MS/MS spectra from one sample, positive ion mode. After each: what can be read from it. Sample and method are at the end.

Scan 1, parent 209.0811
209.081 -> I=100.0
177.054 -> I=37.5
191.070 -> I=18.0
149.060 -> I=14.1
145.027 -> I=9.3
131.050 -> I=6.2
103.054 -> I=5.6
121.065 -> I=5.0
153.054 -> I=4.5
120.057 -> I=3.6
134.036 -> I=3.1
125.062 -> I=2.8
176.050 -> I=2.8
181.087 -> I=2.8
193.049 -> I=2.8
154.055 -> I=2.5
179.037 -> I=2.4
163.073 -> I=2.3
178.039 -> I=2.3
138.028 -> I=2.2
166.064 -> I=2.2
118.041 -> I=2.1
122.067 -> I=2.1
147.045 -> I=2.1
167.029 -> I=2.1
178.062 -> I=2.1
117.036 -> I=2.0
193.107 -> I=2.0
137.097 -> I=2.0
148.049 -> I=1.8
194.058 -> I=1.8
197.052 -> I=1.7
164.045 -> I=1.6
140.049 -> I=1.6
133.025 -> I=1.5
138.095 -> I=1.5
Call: C11H12O4, [M+H]+: Sinapaldehyde or an isomer (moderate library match). COc1cc(C=CC=O)cc(OC)c1O. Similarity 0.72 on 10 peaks. Retention time: 172 s.
Assigned peaks: 209.081 = C11H13O4+ precursor; 191.070 = C11H11O3+ loss of H2O; 181.087 = C10H13O3+ loss of CO; 177.054 = C10H9O3+ loss of CH4O; 153.054 = C8H9O3+ loss of C3H4O; 149.060 = C9H9O2+ loss of C2H4O2; 131.050 = C9H7O+ loss of C2H6O3; 121.065 = C8H9O+ loss of C3H4O3

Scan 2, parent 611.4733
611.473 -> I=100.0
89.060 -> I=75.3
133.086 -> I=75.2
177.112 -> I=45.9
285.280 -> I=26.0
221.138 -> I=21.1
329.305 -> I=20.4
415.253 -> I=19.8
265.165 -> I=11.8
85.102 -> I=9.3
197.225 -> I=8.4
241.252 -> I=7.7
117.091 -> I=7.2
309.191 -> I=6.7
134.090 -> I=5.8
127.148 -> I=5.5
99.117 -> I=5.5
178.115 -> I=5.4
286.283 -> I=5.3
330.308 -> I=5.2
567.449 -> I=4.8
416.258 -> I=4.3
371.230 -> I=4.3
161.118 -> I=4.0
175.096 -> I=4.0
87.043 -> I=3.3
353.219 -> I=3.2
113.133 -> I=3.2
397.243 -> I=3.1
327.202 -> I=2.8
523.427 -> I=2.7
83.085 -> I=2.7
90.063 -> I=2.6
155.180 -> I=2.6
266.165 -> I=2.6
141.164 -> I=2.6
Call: Ion formula C32H67O10+; adduct and structure open. Class: Organooxygen compounds. Retention time: 424 s.
Assigned peaks: 611.473 = C32H67O10+ precursor; 567.449 = C30H63O9+ loss of C2H4O; 415.253 = C18H39O10+ loss of C14H28; 397.243 = C18H37O9+; 353.219 = C16H33O8+; 329.305 = C20H41O3+; 309.191 = C14H29O7+; 285.280 = C18H37O2+; 265.165 = C12H25O6+; 241.252 = C16H33O+; 221.138 = C10H21O5+; 175.096 = C8H15O4+; 127.148 = C9H19+; 117.091 = C6H13O2+; 113.133 = C8H17+; 99.117 = C7H15+; 89.060 = C4H9O2+; 87.043 = C4H7O2+; 85.102 = C6H13+

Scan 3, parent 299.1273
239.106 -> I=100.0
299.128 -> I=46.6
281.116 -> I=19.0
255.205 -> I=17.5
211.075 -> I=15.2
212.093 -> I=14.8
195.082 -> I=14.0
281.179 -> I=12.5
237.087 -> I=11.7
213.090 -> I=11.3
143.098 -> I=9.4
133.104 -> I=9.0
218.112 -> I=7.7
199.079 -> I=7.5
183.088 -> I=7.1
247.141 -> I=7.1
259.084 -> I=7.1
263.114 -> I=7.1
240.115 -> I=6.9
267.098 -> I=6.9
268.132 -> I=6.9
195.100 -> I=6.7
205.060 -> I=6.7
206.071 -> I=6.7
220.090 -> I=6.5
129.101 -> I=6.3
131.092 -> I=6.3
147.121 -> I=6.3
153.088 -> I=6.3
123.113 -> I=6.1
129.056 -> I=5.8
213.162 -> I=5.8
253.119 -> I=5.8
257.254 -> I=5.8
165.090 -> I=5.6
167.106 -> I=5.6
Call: Ion formula C18H19O4+; adduct and structure open. Retention time: 246 s.
Assigned peaks: 299.128 = C18H19O4+ precursor; 239.106 = C16H15O2+ loss of C2H4O2; 213.090 = C14H13O2+ loss of C4H6O2; 211.075 = C14H11O2+ loss of C4H8O2; 167.106 = C10H15O2+ loss of C8H4O2

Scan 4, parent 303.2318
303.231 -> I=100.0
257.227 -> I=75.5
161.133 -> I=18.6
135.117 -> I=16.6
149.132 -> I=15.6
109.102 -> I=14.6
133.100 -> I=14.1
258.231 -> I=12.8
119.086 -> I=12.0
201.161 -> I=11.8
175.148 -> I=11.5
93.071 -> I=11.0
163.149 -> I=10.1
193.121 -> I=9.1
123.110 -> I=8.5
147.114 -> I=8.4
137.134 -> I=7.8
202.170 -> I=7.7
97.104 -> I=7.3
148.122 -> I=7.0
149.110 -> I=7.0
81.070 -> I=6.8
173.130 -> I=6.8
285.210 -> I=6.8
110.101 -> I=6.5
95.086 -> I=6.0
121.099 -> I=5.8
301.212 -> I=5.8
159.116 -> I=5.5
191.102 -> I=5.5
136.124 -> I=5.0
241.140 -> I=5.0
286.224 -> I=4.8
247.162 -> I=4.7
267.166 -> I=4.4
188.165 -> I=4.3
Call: Ion formula C20H31O2+; adduct and structure open. Retention time: 406 s.
Assigned peaks: 303.231 = C20H31O2+ precursor; 257.227 = C19H29+ loss of CH2O2; 175.148 = C13H19+ loss of C7H12O2; 163.149 = C12H19+ loss of C8H12O2; 161.133 = C12H17+ loss of C8H14O2; 149.132 = C11H17+ loss of C9H14O2; 135.117 = C10H15+ loss of C10H16O2; 119.086 = C9H11+ loss of C11H20O2; 95.086 = C7H11+; 81.070 = C6H9+

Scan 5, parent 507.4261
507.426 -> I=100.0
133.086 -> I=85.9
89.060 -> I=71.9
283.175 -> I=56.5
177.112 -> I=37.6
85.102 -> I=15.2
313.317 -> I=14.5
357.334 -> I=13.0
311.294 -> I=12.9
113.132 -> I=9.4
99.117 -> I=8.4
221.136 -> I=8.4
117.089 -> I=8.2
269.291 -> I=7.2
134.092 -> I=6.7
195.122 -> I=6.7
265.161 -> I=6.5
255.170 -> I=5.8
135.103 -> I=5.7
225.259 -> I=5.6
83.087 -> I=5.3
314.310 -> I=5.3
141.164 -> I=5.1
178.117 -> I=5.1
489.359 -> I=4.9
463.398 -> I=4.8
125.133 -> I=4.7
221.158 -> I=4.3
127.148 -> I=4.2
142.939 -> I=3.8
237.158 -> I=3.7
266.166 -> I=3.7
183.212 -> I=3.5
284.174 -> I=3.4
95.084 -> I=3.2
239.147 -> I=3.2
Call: Likely formula C28H58O7 ([M+H]+, ion C28H59O7+). Class: Organooxygen compounds. Retention time: 466 s.
Chance of each structure for C28H58O7 [M+H]+: CCCCCCCCCCCCCCCCOCCOCCOCCOCCOCCOCCO (0.38); other (0.62)
Assigned peaks: 507.426 = C28H59O7+ precursor; 463.398 = C26H55O6+ loss of C2H4O; 283.175 = C12H27O7+; 195.122 = C8H19O5+; 141.164 = C10H21+; 127.148 = C9H19+; 125.133 = C9H17+; 113.132 = C8H17+; 99.117 = C7H15+; 85.102 = C6H13+

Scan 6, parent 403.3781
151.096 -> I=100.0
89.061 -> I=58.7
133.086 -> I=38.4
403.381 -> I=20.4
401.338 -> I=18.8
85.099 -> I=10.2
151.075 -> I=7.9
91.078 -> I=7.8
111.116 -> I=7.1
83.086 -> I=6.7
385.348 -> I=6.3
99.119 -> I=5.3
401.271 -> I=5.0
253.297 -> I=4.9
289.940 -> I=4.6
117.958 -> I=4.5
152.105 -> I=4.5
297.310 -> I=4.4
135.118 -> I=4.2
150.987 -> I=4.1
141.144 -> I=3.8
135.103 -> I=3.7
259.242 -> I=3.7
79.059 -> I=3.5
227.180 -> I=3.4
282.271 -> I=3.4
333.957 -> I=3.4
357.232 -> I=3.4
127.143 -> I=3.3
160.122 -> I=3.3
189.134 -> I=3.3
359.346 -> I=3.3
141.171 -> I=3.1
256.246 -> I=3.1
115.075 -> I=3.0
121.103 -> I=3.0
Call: Likely formula C24H50O4 ([M+H]+, ion C24H51O4+). Class: Organooxygen compounds. Retention time: 503 s.
Chance of each structure for C24H50O4 [M+H]+: 2-[2-(2-octadecoxyethoxy)ethoxy]ethanol, CCCCCCCCCCCCCCCCCCOCCOCCOCCO (0.43); other (0.57)
Assigned peaks: 403.381 = C24H51O4+ precursor; 151.096 = C6H15O4+; 135.118 = C10H15+; 111.116 = C8H15+; 83.086 = C6H11+

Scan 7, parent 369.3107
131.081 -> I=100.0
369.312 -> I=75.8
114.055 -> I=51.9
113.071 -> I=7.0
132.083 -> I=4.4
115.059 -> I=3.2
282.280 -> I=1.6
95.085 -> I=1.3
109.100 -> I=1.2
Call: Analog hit: Ornithine-C16:0 | CCCCCCCCCCCCCCCC(=O)NC(CCCN)C(=O)O | [M+H]+ | delta -2.0157 | -H2. That gives C21H40N2O3 ([M+H]+). The link is tentative. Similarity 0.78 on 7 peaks. Retention time: 400 s.
Assigned peaks: 369.312 = C21H41N2O3+ precursor; 131.081 = C5H11N2O2+; 114.055 = C5H8NO2+; 113.071 = C5H9N2O+; 95.085 = C7H11+

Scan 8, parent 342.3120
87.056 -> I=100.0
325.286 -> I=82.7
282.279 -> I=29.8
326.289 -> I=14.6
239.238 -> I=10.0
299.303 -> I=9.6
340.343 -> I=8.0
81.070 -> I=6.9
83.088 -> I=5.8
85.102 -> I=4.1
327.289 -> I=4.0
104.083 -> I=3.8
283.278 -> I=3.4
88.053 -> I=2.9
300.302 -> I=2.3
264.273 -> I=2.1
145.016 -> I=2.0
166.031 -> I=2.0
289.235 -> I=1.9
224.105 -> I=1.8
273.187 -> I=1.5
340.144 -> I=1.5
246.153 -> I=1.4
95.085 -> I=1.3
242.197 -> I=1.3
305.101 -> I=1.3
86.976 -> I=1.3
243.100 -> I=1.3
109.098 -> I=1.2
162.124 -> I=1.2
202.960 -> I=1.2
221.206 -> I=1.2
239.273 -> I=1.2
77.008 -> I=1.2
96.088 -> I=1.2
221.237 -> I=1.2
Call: Likely formula C19H39N3O2 ([M+H]+, ion C19H40N3O2+). Retention time: 373 s.
Chance of each structure for C19H39N3O2 [M+H]+: CCCCCCCCCCCCCCCC(=O)NCCNC(N)=O (in silico) (0.16); other (0.84)
Assigned peaks: 325.286 = C19H37N2O2+ loss of NH3; 282.279 = C18H36NO+ loss of CH4N2O; 87.056 = C3H7N2O+; 85.102 = C6H13+; 81.070 = C6H9+

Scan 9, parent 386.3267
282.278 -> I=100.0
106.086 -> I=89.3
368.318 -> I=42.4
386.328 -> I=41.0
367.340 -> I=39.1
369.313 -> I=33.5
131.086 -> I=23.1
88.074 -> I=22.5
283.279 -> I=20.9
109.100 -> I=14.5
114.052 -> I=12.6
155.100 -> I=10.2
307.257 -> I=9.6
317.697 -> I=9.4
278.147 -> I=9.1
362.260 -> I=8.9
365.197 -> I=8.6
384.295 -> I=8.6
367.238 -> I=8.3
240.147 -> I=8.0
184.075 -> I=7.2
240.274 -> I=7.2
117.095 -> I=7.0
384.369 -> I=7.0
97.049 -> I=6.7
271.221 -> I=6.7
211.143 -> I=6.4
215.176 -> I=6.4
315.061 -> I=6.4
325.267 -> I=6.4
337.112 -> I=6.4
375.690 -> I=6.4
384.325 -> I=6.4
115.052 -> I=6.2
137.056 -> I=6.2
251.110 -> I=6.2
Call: Ion formula C22H44NO4+; adduct and structure open. Retention time: 342 s.
Assigned peaks: 386.328 = C22H44NO4+ precursor; 368.318 = C22H42NO3+ loss of H2O; 282.278 = C18H36NO+ loss of C4H8O3; 131.086 = C10H11+; 106.086 = C4H12NO2+

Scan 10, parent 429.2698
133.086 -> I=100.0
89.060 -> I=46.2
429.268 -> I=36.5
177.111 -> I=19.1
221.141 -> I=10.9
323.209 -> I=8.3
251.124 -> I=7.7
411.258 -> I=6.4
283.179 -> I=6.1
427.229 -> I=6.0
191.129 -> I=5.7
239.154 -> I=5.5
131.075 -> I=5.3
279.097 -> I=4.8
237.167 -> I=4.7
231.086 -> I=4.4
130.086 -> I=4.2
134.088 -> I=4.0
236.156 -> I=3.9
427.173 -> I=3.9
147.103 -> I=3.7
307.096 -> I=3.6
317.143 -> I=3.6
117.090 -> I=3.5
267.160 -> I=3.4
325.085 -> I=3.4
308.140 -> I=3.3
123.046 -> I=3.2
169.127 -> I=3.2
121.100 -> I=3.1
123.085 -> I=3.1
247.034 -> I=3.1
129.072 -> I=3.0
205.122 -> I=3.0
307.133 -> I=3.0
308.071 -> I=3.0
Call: Ion formula C19H41O10+; adduct and structure open. Retention time: 155 s.
Assigned peaks: 429.268 = C19H41O10+ precursor; 411.258 = C19H39O9+ loss of H2O; 231.086 = C10H15O6+ loss of C9H26O4; 89.060 = C4H9O2+

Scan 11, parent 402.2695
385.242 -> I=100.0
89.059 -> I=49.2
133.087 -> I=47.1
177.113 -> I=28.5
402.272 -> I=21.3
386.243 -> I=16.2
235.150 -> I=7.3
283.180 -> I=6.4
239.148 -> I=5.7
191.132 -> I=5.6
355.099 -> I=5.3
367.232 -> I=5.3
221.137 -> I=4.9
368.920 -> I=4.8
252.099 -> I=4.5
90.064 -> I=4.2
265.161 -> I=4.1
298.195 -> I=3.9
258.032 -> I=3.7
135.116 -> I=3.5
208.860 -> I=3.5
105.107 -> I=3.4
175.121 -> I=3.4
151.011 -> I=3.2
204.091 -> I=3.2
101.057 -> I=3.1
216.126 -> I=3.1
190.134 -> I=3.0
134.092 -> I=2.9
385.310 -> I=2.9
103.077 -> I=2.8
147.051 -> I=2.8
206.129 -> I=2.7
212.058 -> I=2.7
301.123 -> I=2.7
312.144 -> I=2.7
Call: Ion formula C17H40NO9+; adduct and structure open. Another ion of the same compound would help confirm this. Retention time: 148 s.
Assigned peaks: 402.272 = C17H40NO9+ precursor; 385.242 = C17H37O9+ loss of NH3; 367.232 = C17H35O8+ loss of H2O + NH3; 89.059 = C4H9O2+
